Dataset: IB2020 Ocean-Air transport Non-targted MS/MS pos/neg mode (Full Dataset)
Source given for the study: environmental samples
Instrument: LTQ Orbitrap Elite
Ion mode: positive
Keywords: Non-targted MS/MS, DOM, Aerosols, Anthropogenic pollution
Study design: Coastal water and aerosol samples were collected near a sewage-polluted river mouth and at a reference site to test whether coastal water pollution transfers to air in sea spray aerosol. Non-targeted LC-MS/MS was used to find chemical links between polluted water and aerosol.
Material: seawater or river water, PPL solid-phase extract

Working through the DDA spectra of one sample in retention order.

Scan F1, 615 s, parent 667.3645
strong (>30%): 667.3608 [C33H56NaO12+ precursor] 465.2427 [C23H38NaO8+]
medium (5-30%): 443.2623 [C23H39O8+] 311.2923 [C20H39O2+] 225.1084 [C10H18NaO4+] 203.1262 [C10H19O4+]
weak (<5%): 479.2556 312.2990 184.0722 125.0954
Assignment: C33H56NaO12+; most likely C33H56O12 as [M+Na]+. No structure assigned. (p = 0.98).
Chance of each structure for C33H56O12 [M+Na]+: COC(=O)CCCCCCCC(=O)OCC(COC(=O)CCCCCCCC(=O)OC)OC(=O)CCCCCCCC(=O)OC (in silico) 0.20; something else 0.80

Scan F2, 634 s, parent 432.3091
strong (>30%): 432.3085 [C26H42NO4+ precursor] 414.2972 [C26H40NO3+ (H2O lost)]
medium (5-30%): 396.2878 [C26H38NO2+ (2 H2O lost)] 338.2656 [C20H36NO3+ (C6H6O lost)] 320.2564 [C20H34NO2+] 303.2305 [C20H31O2+] 291.2289 [C19H31O2+] 290.2101 [C18H28NO2+] 285.2182 273.2189 [C19H29O+] 231.1730 [C16H23O+] 213.1617 [C16H21+] 192.1367 [C12H18NO+] 179.1414 [C12H19O+] 151.1106 [C10H15O+] 149.1314 [C11H17+] 133.1002 [C10H13+] 133.0847 121.0999 [C9H13+] 109.1004 [C8H13+] 98.0953 [C6H12N+] 95.0480 [C6H7O+]
Assignment: Ion formula C26H42NO4+; adduct and structure open. (p = 0.99)

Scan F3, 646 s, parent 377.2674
strong (>30%): 289.2144 [C19H29O2+ (C4H8O2 lost)]
medium (5-30%): 345.2406 [C22H33O3+ (CH4O lost)] 321.2428 261.1829 [C17H25O2+] 227.1991 [C14H27O2+] 135.1159 [C10H15+] 133.0852 121.1003 [C9H13+] 109.1004 [C8H13+] 95.0846 [C7H11+] 89.0591 81.0695 [C6H9+] 69.0695 [C5H9+]
weak (<5%): 317.2457 195.1203 163.1471 [C12H19+] 153.1270 149.1316 [C11H17+] 149.0955 123.1159 97.1005 83.0850 [C6H11+]
Assignment: Ion formula C23H37O4+; adduct and structure open. (p = 0.99)

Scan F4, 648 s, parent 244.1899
strong (>30%): 181.1576 [C12H21O+ (CH5NO2 lost)] 163.1471 [C12H19+ (CH7NO3 lost)] 97.1003 [C7H13+]
medium (5-30%): 229.0996 225.0314 220.0290 209.1519 [C13H21O2+ (H2O + NH3 lost)] 198.1832 [C12H24NO+ (CH2O2 lost)] 125.0949 [C8H13O+] 121.1002 [C9H13+] 111.0793 [C7H11O+] 107.0845 [C8H11+] 95.0847 [C7H11+] 83.0849 [C6H11+] 81.0690 [C6H9+] 69.0692 [C5H9+]
Assignment: Ion formula C13H26NO3+; adduct and structure open. (p = 1.00)

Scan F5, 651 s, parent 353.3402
strong (>30%): 191.1782 [C14H23+] 151.1470 [C11H19+] 149.1315 [C11H17+] 137.1315 [C10H17+] 123.1158 [C9H15+] 111.1160 [C8H15+] 109.1003 [C8H13+] 97.1004 [C7H13+] 95.0847 [C7H11+] 83.0847 [C6H11+] 69.0693 [C5H9+]
medium (5-30%): 205.1945 193.1936 [C14H25+] 177.1628 [C13H21+] 165.1632 [C12H21+] 163.1472 [C12H19+] 135.1162 [C10H15+] 127.1106 [C8H15O+] 125.1318 [C9H17+] 121.0998 [C9H13+] 81.0693 [C6H9+] 71.0851 [C5H11+]
Assignment: C23H45O2+; most likely C23H44O2 as [M+H]+. No structure assigned. (p = 0.90)

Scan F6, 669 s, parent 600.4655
strong (>30%): 133.0848 [C6H13O3+] 89.0588 [C4H9O2+]
medium (5-30%): 453.3527 177.1106 [C8H17O4+] 117.0898 [C6H13O2+] 107.0692 [C4H11O3+] 87.0434 [C4H7O2+] 85.1003 [C6H13+] 71.0847 [C5H11+] 57.0692 [C4H9+]
weak (<5%): 425.3235 327.1794 257.2464 [C16H33O2+] 221.1368 [C10H21O5+] 169.1939 [C12H25+] 131.0692 [C6H11O3+] 130.0851 111.1158 [C8H15+] 99.1159 [C7H15+] 97.1001 [C7H13+] 95.0844 73.0641 [C4H9O+]
Assignment: Polidocanol, C30H62O10, [M+NH4]+, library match (level 2). SMILES CCCCCCCCCCCCOCCOCCOCCOCCOCCOCCOCCOCCOCCO The spectrum does not place double bonds or branches. Belongs to Organooxygen compounds.

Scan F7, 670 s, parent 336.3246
strong (>30%): 336.3229 [C22H42NO+ precursor] 319.2970 [C22H39O+ (NH3 lost)] 301.2866 [C22H37+ (H2O + NH3 lost)]
medium (5-30%): 303.0209 207.2091 [C15H27+] 205.1942 [C15H25+] 184.1682 [C11H22NO+] 175.1465 [C13H19+] 161.1309 [C12H17+] 149.1310 [C11H17+] 135.1164 [C10H15+] 133.0999 [C10H13+] 123.1159 [C9H15+] 121.1003 [C9H13+] 114.0903 [C6H12NO+] 111.1160 [C8H15+] 109.1000 [C8H13+] 97.1003 [C7H13+] 95.0847 [C7H11+] 83.0848 [C6H11+] 81.0690 [C6H9+]
weak (<5%): 212.1991 [C13H26NO+]
Assignment: Ion formula C22H42NO+; adduct and structure open. (p = 0.98)

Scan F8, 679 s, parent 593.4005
strong (>30%): 593.3974 [C32H58NaO8+ precursor]
medium (5-30%): 481.2732 [C24H42NaO8+]
weak (<5%): 482.2763 369.1471 335.2169 [C18H32NaO4+] 313.2340 281.1696 [C14H26NaO4+] 211.0910
Assignment: C32H58NaO8+; most likely C32H58O8 as [M+Na]+. No structure assigned. Likely class: Fatty Acyls. (p = 0.98)

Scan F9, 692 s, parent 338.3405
strong (>30%): 338.3400 [C22H44NO+ precursor] 321.3135 [C22H41O+ (NH3 lost)] 303.3031 [C22H39+ (H2O + NH3 lost)] 97.1005 [C7H13+]
medium (5-30%): 304.3064 163.1472 [C12H19+] 156.1374 [C9H18NO+] 149.1317 [C11H17+] 142.1219 [C8H16NO+] 135.1161 [C10H15+] 128.1062 [C7H14NO+] 123.1161 [C9H15+] 121.1004 [C9H13+] 114.0906 [C6H12NO+] 111.1161 [C8H15+] 111.0797 [C7H11O+] 109.1004 [C8H13+] 100.0750 [C5H10NO+] 95.0848 [C7H11+] 83.0849 [C6H11+] 81.0692 [C6H9+] 69.0693
Assignment: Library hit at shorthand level: FA 22:1 amide | C22H43NO | [M+H]+. The chain is known only by its carbons and double bonds. Belongs to fatty acid amide.

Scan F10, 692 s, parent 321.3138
strong (>30%): 321.3128 [C22H41O+ precursor]
medium (5-30%): 303.3024 [C22H39+ (H2O lost)] 149.1314 [C11H17+] 135.1157 [C10H15+] 123.1159 [C9H15+] 121.1002 [C9H13+] 111.1159 [C8H15+] 109.1003 [C8H13+] 97.1003 [C7H13+] 95.0846 [C7H11+] 83.0847 [C6H11+] 81.0691 [C6H9+] 69.0692 [C5H9+]
weak (<5%): 163.1469 [C12H19+] 151.1472 [C11H19+] 137.1314 [C10H17+] 125.1317 [C9H17+] 125.0948 [C8H13O+] 111.0795 [C7H11O+] 97.0639 [C6H9O+] 85.1003 [C6H13+] 71.0849 [C5H11+]
Assignment: Ion formula C22H41O+; adduct and structure open. Likely class: Fatty Acyls. (p = 1.00)

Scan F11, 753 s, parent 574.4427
strong (>30%): 574.4401 [C33H61NNaO5+ precursor]
medium (5-30%): 335.2362 334.2331 [C18H33NNaO3+]
weak (<5%): 348.2491 [C19H35NNaO3+] 346.2313
Assignment: C33H61NNaO5+; most likely C33H61NO5 as [M+Na]+. No structure assigned. Likely class: Carboxylic acids and derivatives. (p = 0.99).
Chance of each structure for C33H61NO5 [M+Na]+: CC(C)CCCCCCCC=CCCC(=O)OC(CCCCCCCCCCC(C)C)CC(=O)NCC(=O)O 0.24; 2-[8-[(Z)-pentadec-9-enoyl]oxyhexadecanoylamino]acetic acid, CCCCCC=CCCCCCCCC(=O)OC(CCCCCCCC)CCCCCCC(=O)NCC(=O)O 0.13; something else 0.63

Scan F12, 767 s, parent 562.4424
strong (>30%): 562.4403 [C32H61NNaO5+ precursor]
medium (5-30%): 348.2484 [C19H35NNaO3+] 334.2328 [C18H33NNaO3+] 320.2172 [C17H31NNaO3+]
weak (<5%): 349.2519 335.2366 321.2206
Assignment: C32H61NNaO5+; most likely C32H61NO5 as [M+Na]+. No structure assigned. Likely class: Carboxylic acids and derivatives. (p = 0.97).
Chance of each structure for C32H61NO5 [M+Na]+: 2-(8-tetradecanoyloxyhexadecanoylamino)acetic acid, CCCCCCCCCCCCCC(=O)OC(CCCCCCCC)CCCCCCC(=O)NCC(=O)O 0.14; CC(C)CCCCCCCCCCC(=O)OC(CCCCCCCCCCC(C)C)CC(=O)NCC(=O)O 0.07; CCCCCCCCCCCCCC(=O)OC(CCCCCCCCCCCCC)CC(=O)NCC(=O)O (in silico) 0.06; something else 0.73
